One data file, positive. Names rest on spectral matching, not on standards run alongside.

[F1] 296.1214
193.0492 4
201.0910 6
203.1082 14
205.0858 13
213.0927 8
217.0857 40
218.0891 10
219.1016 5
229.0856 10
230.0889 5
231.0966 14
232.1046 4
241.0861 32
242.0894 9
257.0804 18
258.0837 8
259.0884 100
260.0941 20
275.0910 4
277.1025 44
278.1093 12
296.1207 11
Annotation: No confident match or formula. Elutes at 234 s.

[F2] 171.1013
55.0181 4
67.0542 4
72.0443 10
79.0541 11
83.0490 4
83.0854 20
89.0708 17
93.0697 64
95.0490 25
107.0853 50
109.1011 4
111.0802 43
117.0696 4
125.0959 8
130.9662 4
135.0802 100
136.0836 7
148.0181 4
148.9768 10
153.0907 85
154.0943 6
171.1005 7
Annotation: Ion formula C9H15O3+; adduct and structure open. May be an in-source fragment. Confidence 1.00. Elutes at 229 s.
Assigned peaks: 171.1005 C9H15O3+ (precursor) | 153.0907 C9H13O2+ loss of H2O | 135.0802 C9H11O+ loss of 2 H2O | 125.0959 C8H13O+ loss of CH2O2 | 117.0696 C9H9+ loss of 3 H2O | 111.0802 C7H11O+ loss of C2H4O2 | 107.0853 C8H11+ loss of CH2O2 + H2O | 95.0490 C6H7O+ loss of C3H8O2 | 93.0697 C7H9+ loss of C2H6O3 | 83.0854 C6H11+ loss of C3H4O3 | 79.0541 C6H7+ loss of C3H8O3 | 67.0542 C5H7+ | 55.0181 C3H3O+

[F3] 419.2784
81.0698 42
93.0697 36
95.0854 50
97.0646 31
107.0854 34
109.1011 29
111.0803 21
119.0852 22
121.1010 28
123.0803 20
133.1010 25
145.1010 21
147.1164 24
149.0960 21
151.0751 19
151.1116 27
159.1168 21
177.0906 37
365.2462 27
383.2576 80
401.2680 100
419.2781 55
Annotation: C25H39O5+; most likely C25H38O5 as [M+H]+. No structure assigned. Confidence 0.85. Elutes at 217 s.
Assigned peaks: 419.2781 C25H39O5+ (precursor) | 401.2680 C25H37O4+ loss of H2O | 383.2576 C25H35O3+ loss of 2 H2O | 365.2462 C25H33O2+ loss of 3 H2O | 177.0906 C11H13O2+ | 159.1168 C12H15+ | 151.1116 C10H15O+ | 151.0751 C9H11O2+ | 149.0960 C10H13O+ | 147.1164 C11H15+ | 145.1010 C11H13+ | 133.1010 C10H13+ | 123.0803 C8H11O+ | 119.0852 C9H11+ | 111.0803 C7H11O+ | 109.1011 C8H13+ | 107.0854 C8H11+ | 97.0646 C6H9O+ | 95.0854 C7H11+ | 93.0697 C7H9+ | 81.0698 C6H9+

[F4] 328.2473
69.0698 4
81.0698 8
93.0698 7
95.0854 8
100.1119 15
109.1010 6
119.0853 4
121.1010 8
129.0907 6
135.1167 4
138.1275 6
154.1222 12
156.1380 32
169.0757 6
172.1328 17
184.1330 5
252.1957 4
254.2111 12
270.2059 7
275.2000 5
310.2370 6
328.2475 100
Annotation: Ion formula C18H34NO4+; adduct and structure open. Confidence 0.97. Elutes at 213 s.
Assigned peaks: 328.2475 C18H34NO4+ (precursor) | 310.2370 C18H32NO3+ loss of H2O | 275.2000 C18H27O2+ loss of 2 H2O + NH3 | 270.2059 C15H28NO3+ loss of C3H6O | 254.2111 C15H28NO2+ loss of C3H6O2 | 252.1957 C15H26NO2+ loss of C3H8O2 | 184.1330 C10H18NO2+ | 172.1328 C9H18NO2+ | 156.1380 C9H18NO+ | 154.1222 C9H16NO+ | 138.1275 C9H16N+ | 135.1167 C10H15+ | 129.0907 C7H13O2+ | 119.0853 C9H11+ | 109.1010 C8H13+ | 100.1119 C6H14N+ | 95.0854 C7H11+ | 93.0698 C7H9+ | 81.0698 C6H9+ | 69.0698 C5H9+

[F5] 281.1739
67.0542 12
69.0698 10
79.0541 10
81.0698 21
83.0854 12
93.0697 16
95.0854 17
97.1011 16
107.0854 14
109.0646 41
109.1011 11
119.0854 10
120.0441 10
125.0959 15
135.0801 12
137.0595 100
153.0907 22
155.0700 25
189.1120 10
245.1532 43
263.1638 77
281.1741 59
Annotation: Ion formula C16H25O4+; adduct and structure open. Confidence 1.00. Elutes at 236 s.
Assigned peaks: 281.1741 C16H25O4+ (precursor) | 263.1638 C16H23O3+ loss of H2O | 245.1532 C16H21O2+ loss of 2 H2O | 189.1120 C9H17O4+ loss of C7H8 | 155.0700 C8H11O3+ | 153.0907 C9H13O2+ | 137.0595 C8H9O2+ | 135.0801 C9H11O+ | 125.0959 C8H13O+ | 119.0854 C9H11+ | 109.1011 C8H13+ | 109.0646 C7H9O+ | 107.0854 C8H11+ | 97.1011 C7H13+ | 95.0854 C7H11+ | 93.0697 C7H9+ | 83.0854 C6H11+ | 81.0698 C6H9+ | 79.0541 C6H7+ | 69.0698 C5H9+ | 67.0542 C5H7+

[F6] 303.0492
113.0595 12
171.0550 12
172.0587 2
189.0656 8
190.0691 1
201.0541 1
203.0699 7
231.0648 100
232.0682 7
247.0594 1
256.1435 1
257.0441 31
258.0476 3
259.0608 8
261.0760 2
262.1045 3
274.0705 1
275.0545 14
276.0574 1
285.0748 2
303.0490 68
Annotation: Ion formula C15H11O7+; adduct and structure open. Confidence 1.00. Elutes at 225 s.
Assigned peaks: 303.0490 C15H11O7+ (precursor) | 275.0545 C14H11O6+ loss of CO | 257.0441 C14H9O5+ loss of CH2O2 | 231.0648 C13H11O4+ loss of C2O3 | 203.0699 C12H11O3+ loss of C3O4

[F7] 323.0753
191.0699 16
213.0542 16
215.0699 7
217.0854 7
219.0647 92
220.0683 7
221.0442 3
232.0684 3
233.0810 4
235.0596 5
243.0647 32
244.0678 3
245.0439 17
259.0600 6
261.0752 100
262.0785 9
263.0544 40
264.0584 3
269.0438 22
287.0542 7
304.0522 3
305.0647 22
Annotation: Ion formula C15H15O8+; adduct and structure open. Confidence 1.00. Elutes at 214 s.
Assigned peaks: 305.0647 C15H13O7+ loss of H2O | 287.0542 C15H11O6+ loss of 2 H2O | 269.0438 C15H9O5+ loss of 3 H2O | 263.0544 C13H11O6+ loss of C2H4O2 | 261.0752 C14H13O5+ loss of CH2O3 | 259.0600 C14H11O5+ loss of CH2O2 + H2O | 245.0439 C13H9O5+ loss of C2H6O3 | 243.0647 C14H11O4+ loss of CH4O4 | 235.0596 C12H11O5+ loss of C3H4O3 | 233.0810 C13H13O4+ loss of C2H2O4 | 219.0647 C12H11O4+ | 217.0854 C13H13O3+ | 215.0699 C13H11O3+ | 213.0542 C13H9O3+ | 191.0699 C11H11O3+

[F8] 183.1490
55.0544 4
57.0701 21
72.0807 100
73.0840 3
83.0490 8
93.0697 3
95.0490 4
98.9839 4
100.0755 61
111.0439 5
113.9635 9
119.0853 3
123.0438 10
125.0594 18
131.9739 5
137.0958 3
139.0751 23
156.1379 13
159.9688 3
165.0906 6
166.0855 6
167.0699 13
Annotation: Ion formula C10H19N2O+; adduct and structure open. Confidence 1.00. Elutes at 224 s.
Assigned peaks: 156.1379 C9H18NO+ loss of HCN | 100.0755 C5H10NO+ loss of C5H9N | 95.0490 C6H7O+ loss of C4H12N2 | 83.0490 C5H7O+ | 72.0807 C4H10N+ | 57.0701 C4H9+

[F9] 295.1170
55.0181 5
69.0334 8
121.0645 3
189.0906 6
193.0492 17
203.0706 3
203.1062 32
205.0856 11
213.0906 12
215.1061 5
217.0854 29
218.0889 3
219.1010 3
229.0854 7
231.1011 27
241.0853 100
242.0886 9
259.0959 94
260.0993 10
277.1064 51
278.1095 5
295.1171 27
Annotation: Ion formula C15H19O6+; adduct and structure open. Confidence 1.00. Elutes at 223 s.
Assigned peaks: 295.1171 C15H19O6+ (precursor) | 277.1064 C15H17O5+ loss of H2O | 259.0959 C15H15O4+ loss of 2 H2O | 241.0853 C15H13O3+ loss of 3 H2O | 231.1011 C14H15O3+ loss of CH2O2 + H2O | 229.0854 C14H13O3+ loss of CH6O3 | 217.0854 C13H13O3+ loss of C2H6O3 | 215.1061 C14H15O2+ loss of CH4O4 | 213.0906 C14H13O2+ loss of CH6O4 | 205.0856 C12H13O3+ loss of C3H6O3 | 203.1062 C13H15O2+ loss of C2H4O4 | 193.0492 C10H9O4+ | 189.0906 C12H13O2+ | 69.0334 C4H5O+ | 55.0181 C3H3O+

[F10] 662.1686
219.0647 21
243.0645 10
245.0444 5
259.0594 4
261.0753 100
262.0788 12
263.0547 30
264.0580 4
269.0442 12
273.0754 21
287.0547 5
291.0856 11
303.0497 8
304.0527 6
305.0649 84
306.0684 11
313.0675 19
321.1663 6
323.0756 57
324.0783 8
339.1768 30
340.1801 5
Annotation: Not annotated. Elutes at 215 s.

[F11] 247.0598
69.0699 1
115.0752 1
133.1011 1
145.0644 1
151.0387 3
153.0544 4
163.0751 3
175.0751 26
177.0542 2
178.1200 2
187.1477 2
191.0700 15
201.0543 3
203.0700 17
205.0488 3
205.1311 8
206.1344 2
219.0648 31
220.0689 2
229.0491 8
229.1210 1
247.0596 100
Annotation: Ion formula C13H11O5+; adduct and structure open. Confidence 1.00. Elutes at 221 s.
Assigned peaks: 247.0596 C13H11O5+ (precursor) | 229.0491 C13H9O4+ loss of H2O | 219.0648 C12H11O4+ loss of CO | 205.0488 C11H9O4+ loss of C2H2O | 203.0700 C12H11O3+ loss of CO2 | 201.0543 C12H9O3+ loss of CH2O2 | 191.0700 C11H11O3+ loss of C2O2 | 177.0542 C10H9O3+ loss of C3H2O2 | 175.0751 C11H11O2+ loss of C2O3 | 163.0751 C10H11O2+ loss of C3O3 | 151.0387 C8H7O3+ loss of C5H4O2 | 145.0644 C10H9O+

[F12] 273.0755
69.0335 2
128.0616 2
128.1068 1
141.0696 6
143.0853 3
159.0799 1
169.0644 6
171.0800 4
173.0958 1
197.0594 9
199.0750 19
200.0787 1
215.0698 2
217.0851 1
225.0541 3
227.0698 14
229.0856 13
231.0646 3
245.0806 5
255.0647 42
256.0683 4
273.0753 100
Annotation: Ion formula C15H13O5+; adduct and structure open. Confidence 1.00. May be an in-source fragment of F10. Elutes at 217 s.
Assigned peaks: 273.0753 C15H13O5+ (precursor) | 255.0647 C15H11O4+ loss of H2O | 245.0806 C14H13O4+ loss of CO | 231.0646 C13H11O4+ loss of C2H2O | 229.0856 C14H13O3+ loss of CO2 | 227.0698 C14H11O3+ loss of CH2O2 | 225.0541 C14H9O3+ loss of CH4O2 | 215.0698 C13H11O3+ loss of C2H2O2 | 199.0750 C13H11O2+ loss of C2H2O3 | 197.0594 C13H9O2+ loss of C2H4O3 | 171.0800 C12H11O+ | 169.0644 C12H9O+ | 143.0853 C11H11+ | 141.0696 C11H9+ | 69.0335 C4H5O+

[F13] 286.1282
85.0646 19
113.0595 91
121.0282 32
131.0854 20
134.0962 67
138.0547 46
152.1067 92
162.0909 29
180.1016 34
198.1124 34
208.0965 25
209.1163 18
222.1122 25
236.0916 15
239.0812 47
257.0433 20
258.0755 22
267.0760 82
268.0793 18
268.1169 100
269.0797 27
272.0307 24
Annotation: C13H20NO6+; most likely C13H19NO6 as [M+H]+. No structure assigned. Confidence 0.92. Elutes at 231 s.
Assigned peaks: 268.1169 C13H18NO5+ loss of H2O | 236.0916 C12H14NO4+ loss of CH6O2 | 222.1122 C12H16NO3+ loss of CH2O2 + H2O | 209.1163 C12H17O3+ loss of CH3NO3 | 208.0965 C11H14NO3+ loss of C2H6O3 | 198.1124 C10H16NO3+ loss of C3H4O3 | 180.1016 C10H14NO2+ | 162.0909 C10H12NO+ | 152.1067 C9H14NO+ | 138.0547 C7H8NO2+ | 134.0962 C9H12N+ | 131.0854 C10H11+ | 121.0282 C7H5O2+ | 113.0595 C6H9O2+ | 85.0646 C5H9O+

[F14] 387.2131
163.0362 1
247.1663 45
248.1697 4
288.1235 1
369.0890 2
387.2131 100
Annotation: C21H32NaO5+; most likely C21H32O5 as [M+Na]+. No structure assigned. Confidence 0.98. Elutes at 234 s.
Ranked candidates for C21H32O5 [M+Na]+: Talarolutin B, CC1CC(=O)C2=C(O1)OC1(C)CCC3C(C)(C)C(O)CC(O)C3(C)C1C2: 22% | Tricycloalternarene 6a, CC(CCC(O)C(C)(C)O)C1=CCC2(C)OC3=C(CC12)C(=O)CCC3O: 11% | Tricycloalternarene E, CC(CO)CCCC(C)C1=CCC2(C)OC3=C(CC12O)C(=O)C(O)CC3: 11% | Tricycloalternarene 6b, CC(CCC(O)C(C)(C)O)C1=CCC2(C)OC3=C(CC12)C(=O)C(O)CC3: 8% | not listed: 48%
Assigned peaks: 387.2131 C21H32NaO5+ (precursor) | 247.1663 C14H24NaO2+

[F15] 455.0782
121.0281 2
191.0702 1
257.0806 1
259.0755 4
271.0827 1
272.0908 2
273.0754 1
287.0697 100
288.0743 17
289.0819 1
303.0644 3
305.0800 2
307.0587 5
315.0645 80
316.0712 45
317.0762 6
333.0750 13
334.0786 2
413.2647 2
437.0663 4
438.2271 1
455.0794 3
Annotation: No confident match or formula. Elutes at 222 s.

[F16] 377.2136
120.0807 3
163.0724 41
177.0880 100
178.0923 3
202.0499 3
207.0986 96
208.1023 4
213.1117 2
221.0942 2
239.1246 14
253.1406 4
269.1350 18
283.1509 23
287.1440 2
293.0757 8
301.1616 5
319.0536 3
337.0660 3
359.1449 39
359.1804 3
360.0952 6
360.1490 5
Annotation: [M+H]+ of C14H28N6O6; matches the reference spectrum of n1c(N(CO)COC)nc(N(COC)COC)nc1N(COC)COC. Elutes at 230 s.
Assigned peaks: 301.1616 C11H21N6O4+ loss of C3H8O2 | 283.1509 C11H19N6O3+ loss of C3H10O3 | 207.0986 C8H11N6O+ | 177.0880 C7H9N6+ | 163.0724 C6H7N6+

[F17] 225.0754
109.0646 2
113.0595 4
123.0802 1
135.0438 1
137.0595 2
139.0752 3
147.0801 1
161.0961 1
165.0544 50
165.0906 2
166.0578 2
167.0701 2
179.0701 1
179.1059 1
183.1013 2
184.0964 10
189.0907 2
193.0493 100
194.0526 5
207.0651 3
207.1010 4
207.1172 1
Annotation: C11H13O5+; most likely C11H12O5 as [M+H]+. No structure assigned. Confidence 0.93. Elutes at 226 s.
Assigned peaks: 193.0493 C10H9O4+ loss of CH4O | 165.0544 C9H9O3+ loss of C2H4O2 | 113.0595 C6H9O2+

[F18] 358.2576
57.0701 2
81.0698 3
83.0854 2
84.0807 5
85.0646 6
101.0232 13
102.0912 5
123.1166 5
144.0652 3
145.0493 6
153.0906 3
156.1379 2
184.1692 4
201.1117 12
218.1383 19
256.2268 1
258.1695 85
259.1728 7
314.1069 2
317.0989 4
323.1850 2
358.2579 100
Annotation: C19H36NO5+; most likely C19H35NO5 as [M+H]+. No structure assigned. Confidence 0.99. Elutes at 223 s.
Ranked candidates for C19H35NO5 [M+H]+: CCCCOC(=O)CCC(=O)OCCN1C(C)(C)CC(O)CC1(C)C (in silico): 20% | CC(C)COC(=O)CCC(=O)OCCN1C(C)(C)CC(O)CC1(C)C (in silico): 3% | not listed: 77%
Assigned peaks: 358.2579 C19H36NO5+ (precursor) | 258.1695 C13H24NO4+ | 218.1383 C10H20NO4+ | 201.1117 C10H17O4+ | 184.1692 C11H22NO+ | 145.0493 C6H9O4+ | 144.0652 C6H10NO3+ | 123.1166 C9H15+ | 102.0912 C5H12NO+ | 101.0232 C4H5O3+ | 85.0646 C5H9O+ | 84.0807 C5H10N+

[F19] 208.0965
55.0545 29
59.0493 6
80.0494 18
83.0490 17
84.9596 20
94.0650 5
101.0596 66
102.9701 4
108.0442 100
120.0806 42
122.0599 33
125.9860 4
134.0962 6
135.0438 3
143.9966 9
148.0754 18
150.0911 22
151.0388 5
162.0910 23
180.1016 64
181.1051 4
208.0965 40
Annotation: Ion formula C11H14NO3+; adduct and structure open. Confidence 0.99. Elutes at 225 s.
Ranked candidates: 5-[2-formyl-5-(hydroxymethyl)pyrrol-1-yl]pentanoic acid, O=Cc1ccc(CO)n1CCCCC(=O)O as [M+H-H2O]+ (in silico): 6% | CC(C)C1C(=O)OCc2ccc(C=O)n21 as [M+H]+: 6% | CC(CC(=O)O)Cn1c(C=O)ccc1CO as [M+H-H2O]+ (in silico): 3% | not listed: 85%
Assigned peaks: 208.0965 C11H14NO3+ (precursor) | 180.1016 C10H14NO2+ loss of CO | 162.0910 C10H12NO+ loss of CH2O2 | 151.0388 C8H7O3+ loss of C3H7N | 150.0911 C9H12NO+ loss of C2H2O2 | 148.0754 C9H10NO+ loss of C2H4O2 | 134.0962 C9H12N+ loss of C2H2O3 | 122.0599 C7H8NO+ loss of C4H6O2 | 120.0806 C8H10N+ loss of C3H4O3 | 108.0442 C6H6NO+ | 101.0596 C5H9O2+ | 94.0650 C6H8N+ | 83.0490 C5H7O+ | 80.0494 C5H6N+ | 59.0493 C3H7O+ | 55.0545 C4H7+

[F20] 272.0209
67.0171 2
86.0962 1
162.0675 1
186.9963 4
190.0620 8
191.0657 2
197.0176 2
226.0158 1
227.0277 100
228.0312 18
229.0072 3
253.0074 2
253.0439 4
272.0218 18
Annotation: Unassigned. Elutes at 229 s.

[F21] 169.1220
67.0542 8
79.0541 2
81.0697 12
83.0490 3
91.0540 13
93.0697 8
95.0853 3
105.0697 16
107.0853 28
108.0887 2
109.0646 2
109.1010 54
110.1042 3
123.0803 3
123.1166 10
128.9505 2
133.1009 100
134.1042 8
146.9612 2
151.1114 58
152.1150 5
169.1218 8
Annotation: Ion formula C10H17O2+; adduct and structure open. Likely class: Lactones. Confidence 1.00. Elutes at 219 s.
Assigned peaks: 169.1218 C10H17O2+ (precursor) | 151.1114 C10H15O+ loss of H2O | 133.1009 C10H13+ loss of 2 H2O | 123.1166 C9H15+ loss of CH2O2 | 109.1010 C8H13+ loss of C2H4O2 | 107.0853 C8H11+ loss of C2H6O2 | 105.0697 C8H9+ loss of C2H8O2 | 93.0697 C7H9+ loss of C3H8O2 | 91.0540 C7H7+ loss of C3H10O2 | 81.0697 C6H9+ loss of C4H8O2 | 67.0542 C5H7+

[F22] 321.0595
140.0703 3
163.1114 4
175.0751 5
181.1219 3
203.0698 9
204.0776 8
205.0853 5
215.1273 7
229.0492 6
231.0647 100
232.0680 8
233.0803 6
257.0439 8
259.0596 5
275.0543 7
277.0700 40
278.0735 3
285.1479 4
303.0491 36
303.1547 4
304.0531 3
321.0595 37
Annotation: Ion formula C15H13O8+; adduct and structure open. May be an in-source fragment. Confidence 1.00. Elutes at 234 s.
Assigned peaks: 321.0595 C15H13O8+ (precursor) | 303.0491 C15H11O7+ loss of H2O | 277.0700 C14H13O6+ loss of CO2 | 275.0543 C14H11O6+ loss of CH2O2 | 259.0596 C14H11O5+ loss of CH2O3 | 257.0439 C14H9O5+ loss of CH2O2 + H2O | 233.0803 C13H13O4+ loss of C2O4 | 231.0647 C13H11O4+ loss of C2H2O4 | 229.0492 C13H9O4+ loss of C2H4O4 | 205.0853 C12H13O3+ | 203.0698 C12H11O3+ | 175.0751 C11H11O2+

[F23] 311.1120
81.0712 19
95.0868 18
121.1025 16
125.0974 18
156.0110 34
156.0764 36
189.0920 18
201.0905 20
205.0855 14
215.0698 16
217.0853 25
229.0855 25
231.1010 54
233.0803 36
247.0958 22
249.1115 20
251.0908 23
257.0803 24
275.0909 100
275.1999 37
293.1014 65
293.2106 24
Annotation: C15H19O7+; most likely C15H18O7 as [M+H]+. No structure assigned. Confidence 0.91. Elutes at 234 s.
Assigned peaks: 293.1014 C15H17O6+ loss of H2O | 275.0909 C15H15O5+ loss of 2 H2O | 257.0803 C15H13O4+ loss of 3 H2O | 251.0908 C13H15O5+ loss of C2H4O2 | 249.1115 C14H17O4+ loss of CH2O3 | 247.0958 C14H15O4+ loss of CH2O2 + H2O | 233.0803 C13H13O4+ loss of C2H6O3 | 231.1010 C14H15O3+ loss of CH4O4 | 229.0855 C14H13O3+ loss of CH6O4 | 217.0853 C13H13O3+ loss of C2H6O4 | 215.0698 C13H11O3+ loss of C2H8O4 | 205.0855 C12H13O3+ | 201.0905 C13H13O2+

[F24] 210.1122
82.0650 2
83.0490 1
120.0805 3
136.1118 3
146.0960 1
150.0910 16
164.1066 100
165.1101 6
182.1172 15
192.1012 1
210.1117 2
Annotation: Ion formula C11H16NO3+; adduct and structure open. Confidence 1.00. Elutes at 230 s.
Assigned peaks: 210.1117 C11H16NO3+ (precursor) | 182.1172 C10H16NO2+ loss of CO | 164.1066 C10H14NO+ loss of CH2O2 | 150.0910 C9H12NO+ loss of C2H4O2

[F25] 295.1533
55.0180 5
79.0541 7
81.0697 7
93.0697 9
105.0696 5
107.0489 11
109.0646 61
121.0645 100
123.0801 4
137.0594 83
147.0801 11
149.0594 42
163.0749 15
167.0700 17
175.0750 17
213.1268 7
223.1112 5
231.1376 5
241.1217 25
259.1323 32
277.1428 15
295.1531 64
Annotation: C16H23O5+; most likely C16H22O5 as [M+H]+. No structure assigned. Confidence 0.95. Elutes at 214 s.
Assigned peaks: 295.1531 C16H23O5+ (precursor) | 277.1428 C16H21O4+ loss of H2O | 259.1323 C16H19O3+ loss of 2 H2O | 241.1217 C16H17O2+ loss of 3 H2O | 231.1376 C15H19O2+ loss of CH2O2 + H2O | 223.1112 C16H15O+ loss of H8O4 | 213.1268 C15H17O+ loss of CH6O4 | 175.0750 C11H11O2+ | 167.0700 C9H11O3+ | 163.0749 C10H11O2+ | 149.0594 C9H9O2+ | 147.0801 C10H11O+ | 137.0594 C8H9O2+ | 123.0801 C8H11O+ | 121.0645 C8H9O+ | 109.0646 C7H9O+ | 107.0489 C7H7O+ | 105.0696 C8H9+ | 93.0697 C7H9+ | 81.0697 C6H9+ | 79.0541 C6H7+ | 55.0180 C3H3O+

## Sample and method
Species: Alternaria
Instrument: Q Exactive
Study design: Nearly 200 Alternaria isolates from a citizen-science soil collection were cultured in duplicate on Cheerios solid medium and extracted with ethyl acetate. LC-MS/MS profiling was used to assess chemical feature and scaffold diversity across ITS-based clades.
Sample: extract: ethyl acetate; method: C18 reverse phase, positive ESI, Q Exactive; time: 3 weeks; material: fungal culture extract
Dataset: Chemical and Genetic Fungal Diversity
